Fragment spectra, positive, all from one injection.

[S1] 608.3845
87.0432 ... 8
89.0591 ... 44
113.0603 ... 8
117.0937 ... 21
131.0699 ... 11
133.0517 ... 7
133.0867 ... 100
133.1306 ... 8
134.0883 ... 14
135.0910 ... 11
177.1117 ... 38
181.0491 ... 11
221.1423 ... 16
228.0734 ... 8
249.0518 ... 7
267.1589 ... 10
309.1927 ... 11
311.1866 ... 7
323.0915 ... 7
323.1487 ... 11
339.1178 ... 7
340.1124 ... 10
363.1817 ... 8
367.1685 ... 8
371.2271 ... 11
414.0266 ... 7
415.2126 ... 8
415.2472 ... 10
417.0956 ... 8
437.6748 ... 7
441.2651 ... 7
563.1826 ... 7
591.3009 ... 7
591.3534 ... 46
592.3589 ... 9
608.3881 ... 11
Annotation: [M+NH4]+ of C26H54O14: HO-PEG13-OH, OCCOCCOCCOCCOCCOCCOCCOCCOCCOCCOCCOCCOCCO. It comes off at 2.9 min.
Ranked candidates for C26H54O14 [M+NH4]+: HO-PEG13-OH, OCCOCCOCCOCCOCCOCCOCCOCCOCCOCCOCCOCCOCCO, p=100% | none of these, p=0%
Fragment ions: 87.0432 = C4H7O2+ | 89.0591 = C4H9O2+ | 113.0603 = C6H9O2+ | 131.0699 = C6H11O3+ | 181.0491 = C9H9O4+ | 221.1423 = C13H19NO2+• | 267.1589 = C15H23O4+ | 309.1927 = C14H29O7+ | 311.1866 = C17H27O5+ | 323.1487 = C17H23O6+ | 371.2271 = C16H35O9+ | 608.3881 = C26H58NO14+ precursor

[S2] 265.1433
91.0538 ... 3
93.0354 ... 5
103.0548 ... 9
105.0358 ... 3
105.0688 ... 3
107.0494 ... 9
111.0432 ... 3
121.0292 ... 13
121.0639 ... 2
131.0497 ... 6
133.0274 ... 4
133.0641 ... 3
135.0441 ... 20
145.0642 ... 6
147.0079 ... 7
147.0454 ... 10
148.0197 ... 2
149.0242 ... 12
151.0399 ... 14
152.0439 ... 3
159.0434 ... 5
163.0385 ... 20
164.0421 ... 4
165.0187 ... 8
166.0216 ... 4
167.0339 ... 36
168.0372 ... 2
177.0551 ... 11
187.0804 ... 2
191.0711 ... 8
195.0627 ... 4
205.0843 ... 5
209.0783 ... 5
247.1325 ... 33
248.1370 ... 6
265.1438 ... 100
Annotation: Composition C15H21O4+; not identified further. It comes off at 5.8 min.
Fragment ions: 91.0538 = C7H7+ | 103.0548 = C8H7+ | 107.0494 = C7H7O+ | 111.0432 = C6H7O2+ | 121.0292 = C7H5O2+ | 121.0639 = C8H9O+ | 131.0497 = C9H7O+ | 133.0641 = C9H9O+ | 135.0441 = C8H7O2+ | 145.0642 = C10H9O+ | 149.0242 = C8H5O3+ | 151.0399 = C8H7O3+ | 163.0385 = C9H7O3+ | 165.0187 = C8H5O4+ | 167.0339 = C8H7O4+ | 177.0551 = C10H9O3+ | 191.0711 = C11H11O3+ | 247.1325 = C15H19O3+ | 265.1438 = C15H21O4+ precursor

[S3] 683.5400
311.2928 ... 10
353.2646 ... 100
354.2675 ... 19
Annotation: Composition C38H76NaO8+; not identified further. It comes off at 7.1 min.
Fragment ions: 353.2646 = C19H38NaO4+

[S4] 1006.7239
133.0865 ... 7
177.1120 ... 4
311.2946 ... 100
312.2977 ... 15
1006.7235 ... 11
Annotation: Likely formula C50H100O18 ([M+NH4]+, ion C50H104NO18+). It comes off at 7.9 min.
Ranked candidates for C50H100O18 [M+NH4]+: CCCCCCCCCCCCCCCCCC(=O)OCCOCCOCCOCCOCCOCCOCCOCCOCCOCCOCCOCCOCCOCCOCCOCCO (in silico), p=21% | none of these, p=79%

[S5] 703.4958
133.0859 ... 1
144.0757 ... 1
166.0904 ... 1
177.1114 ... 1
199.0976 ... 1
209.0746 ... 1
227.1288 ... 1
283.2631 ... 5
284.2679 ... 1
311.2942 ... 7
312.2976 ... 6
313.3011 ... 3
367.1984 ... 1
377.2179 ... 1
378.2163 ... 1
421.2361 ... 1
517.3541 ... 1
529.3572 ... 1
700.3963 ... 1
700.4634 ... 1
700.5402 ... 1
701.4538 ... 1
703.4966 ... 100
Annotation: Likely formula C36H72O11 ([M+Na]+, ion C36H72NaO11+). Likely class: Fatty Acyls. Another ion of the same compound would help confirm this. It comes off at 8.0 min.
Fragment ions: 199.0976 = C10H15O4+ | 227.1288 = C12H19O4+ | 367.1984 = C16H31O9+ | 377.2179 = C18H33O8+ | 529.3572 = C25H53O11+ | 703.4966 = C36H72NaO11+ precursor

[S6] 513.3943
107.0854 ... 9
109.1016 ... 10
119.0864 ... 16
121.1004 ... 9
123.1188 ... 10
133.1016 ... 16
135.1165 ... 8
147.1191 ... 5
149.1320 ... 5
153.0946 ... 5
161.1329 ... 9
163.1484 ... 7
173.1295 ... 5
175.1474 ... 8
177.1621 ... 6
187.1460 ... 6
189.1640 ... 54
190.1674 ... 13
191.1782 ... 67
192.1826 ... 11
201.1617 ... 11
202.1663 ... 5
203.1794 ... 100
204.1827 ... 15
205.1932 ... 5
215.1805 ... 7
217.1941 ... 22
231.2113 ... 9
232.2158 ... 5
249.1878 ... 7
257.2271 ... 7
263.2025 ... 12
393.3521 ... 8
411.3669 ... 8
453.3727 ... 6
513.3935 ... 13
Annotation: Composition C33H53O4+; not identified further. Likely class: Prenol lipids. It comes off at 8.9 min.
Fragment ions: 107.0854 = C8H11+ | 109.1016 = C8H13+ | 119.0864 = C9H11+ | 121.1004 = C9H13+ | 135.1165 = C10H15+ | 149.1320 = C11H17+ | 161.1329 = C12H17+ | 163.1484 = C12H19+ | 175.1474 = C13H19+ | 189.1640 = C14H21+ | 203.1794 = C15H23+ | 215.1805 = C16H23+ | 217.1941 = C16H25+ | 231.2113 = C17H27+ | 257.2271 = C19H29+ | 393.3521 = C29H45+ | 453.3727 = C31H49O2+ | 513.3935 = C33H53O4+ precursor

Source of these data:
Sample origin: Homo sapiens
MS platform: maXis
Clinical group: transplant recipients, chronic illness
Method: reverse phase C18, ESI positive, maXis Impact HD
Time: clinic visit
Material: face skin swab
Treatment: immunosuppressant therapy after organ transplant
Extract: methanol 100%
Side: Right
Data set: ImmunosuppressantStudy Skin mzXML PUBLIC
